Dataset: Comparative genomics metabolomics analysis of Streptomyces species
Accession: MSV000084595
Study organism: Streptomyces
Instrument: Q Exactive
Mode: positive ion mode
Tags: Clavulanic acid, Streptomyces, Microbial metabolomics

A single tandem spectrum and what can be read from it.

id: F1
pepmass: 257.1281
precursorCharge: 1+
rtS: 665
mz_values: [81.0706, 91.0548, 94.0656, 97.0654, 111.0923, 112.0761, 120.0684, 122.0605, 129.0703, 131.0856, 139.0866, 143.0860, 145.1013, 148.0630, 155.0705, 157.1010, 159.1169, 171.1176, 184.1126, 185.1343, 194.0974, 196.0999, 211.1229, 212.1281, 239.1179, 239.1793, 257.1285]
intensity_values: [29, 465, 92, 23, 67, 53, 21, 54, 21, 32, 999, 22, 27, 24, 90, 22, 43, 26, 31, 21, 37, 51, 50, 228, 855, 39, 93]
The ion is C15H17N2O2+.
Annotated peaks: m/z 91.0548 C7H7+; m/z 94.0656 C6H8N+; m/z 111.0923 C6H11N2+; m/z 112.0761 C6H10NO+; m/z 122.0605 C7H8NO+; m/z 139.0866 C7H11N2O+; m/z 159.1169 C12H15+ (loss of C3H2N2O2); m/z 211.1229 C14H15N2+ (loss of CH2O2); m/z 239.1179 C15H15N2O+ (loss of H2O); m/z 257.1285 precursor
